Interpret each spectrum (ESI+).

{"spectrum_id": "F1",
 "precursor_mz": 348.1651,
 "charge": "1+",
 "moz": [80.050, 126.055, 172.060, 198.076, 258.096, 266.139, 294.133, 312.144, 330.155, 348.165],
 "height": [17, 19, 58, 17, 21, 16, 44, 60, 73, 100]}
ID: C15H26NO8+; most likely C15H25NO8 as [M+H]+. No structure assigned. RT 0.9 min.

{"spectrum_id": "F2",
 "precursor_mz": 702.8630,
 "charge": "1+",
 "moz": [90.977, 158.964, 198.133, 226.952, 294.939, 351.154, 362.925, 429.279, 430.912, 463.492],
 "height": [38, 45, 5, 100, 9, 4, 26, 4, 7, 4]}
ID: Unassigned. RT 0.6 min.

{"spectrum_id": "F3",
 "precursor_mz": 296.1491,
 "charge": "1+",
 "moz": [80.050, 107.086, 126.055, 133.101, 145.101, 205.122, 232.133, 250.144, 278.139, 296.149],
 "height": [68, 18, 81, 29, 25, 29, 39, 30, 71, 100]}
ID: The ion is C15H22NO5+. RT 1.2 min.

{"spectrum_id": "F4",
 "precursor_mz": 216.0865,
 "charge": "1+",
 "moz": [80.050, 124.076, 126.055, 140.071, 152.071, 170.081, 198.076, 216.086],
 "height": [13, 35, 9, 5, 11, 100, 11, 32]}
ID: The ion is C9H14NO5+. Likely class: Carboxylic acids and derivatives. RT 0.8 min.

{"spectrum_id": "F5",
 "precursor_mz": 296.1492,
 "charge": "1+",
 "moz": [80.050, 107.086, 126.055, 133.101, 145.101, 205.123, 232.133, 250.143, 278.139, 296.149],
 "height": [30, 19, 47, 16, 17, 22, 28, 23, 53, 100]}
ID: The ion is C15H22NO5+. RT 1.3 min.

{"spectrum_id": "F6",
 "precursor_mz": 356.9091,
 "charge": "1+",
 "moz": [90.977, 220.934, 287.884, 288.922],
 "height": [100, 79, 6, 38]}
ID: Unknown. RT 1.1 min.

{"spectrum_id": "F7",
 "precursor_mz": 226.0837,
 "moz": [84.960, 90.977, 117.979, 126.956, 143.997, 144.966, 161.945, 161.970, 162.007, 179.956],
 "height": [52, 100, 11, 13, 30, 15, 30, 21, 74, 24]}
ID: Not annotated. RT 1.0 min.

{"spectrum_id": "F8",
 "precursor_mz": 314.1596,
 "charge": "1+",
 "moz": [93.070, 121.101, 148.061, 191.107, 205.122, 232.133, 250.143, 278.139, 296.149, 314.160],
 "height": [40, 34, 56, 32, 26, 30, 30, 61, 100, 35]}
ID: C15H24NO6+; most likely C15H23NO6 as [M+H]+. No structure assigned. RT 1.5 min.

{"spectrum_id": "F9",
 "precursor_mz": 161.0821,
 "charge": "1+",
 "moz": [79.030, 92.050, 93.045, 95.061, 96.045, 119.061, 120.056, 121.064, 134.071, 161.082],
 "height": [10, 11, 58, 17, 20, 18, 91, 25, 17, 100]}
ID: The ion is C8H9N4+. RT 0.4 min.

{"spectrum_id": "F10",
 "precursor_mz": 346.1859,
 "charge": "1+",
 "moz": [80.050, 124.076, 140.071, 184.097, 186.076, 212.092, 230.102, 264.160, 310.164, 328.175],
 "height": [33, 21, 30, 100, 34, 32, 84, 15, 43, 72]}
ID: C16H28NO7+; most likely C16H27NO7 as [M+H]+. No structure assigned. RT 1.5 min.

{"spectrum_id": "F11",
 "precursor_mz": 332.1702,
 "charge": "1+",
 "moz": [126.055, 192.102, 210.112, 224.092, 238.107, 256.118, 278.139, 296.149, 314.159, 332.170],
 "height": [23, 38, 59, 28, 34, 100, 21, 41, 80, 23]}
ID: C15H26NO7+; most likely C15H25NO7 as [M+H]+. No structure assigned. RT 0.8 min.

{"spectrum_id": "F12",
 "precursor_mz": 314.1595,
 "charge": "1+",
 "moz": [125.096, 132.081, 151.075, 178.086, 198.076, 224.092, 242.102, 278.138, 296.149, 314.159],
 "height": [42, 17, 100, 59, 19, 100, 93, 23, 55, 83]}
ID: C15H24NO6+; most likely C15H23NO6 as [M+H]+. No structure assigned. RT 1.1 min.

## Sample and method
Acquired on: Q Exactive
This injection: method: Q Exactive, positive mode, top5 DDA; run type: standard
Title: Pseudonitzschia Cell Extracts 191228
Keywords: Pseudo-Nitzschia, Metabolomics, GNPS
Repository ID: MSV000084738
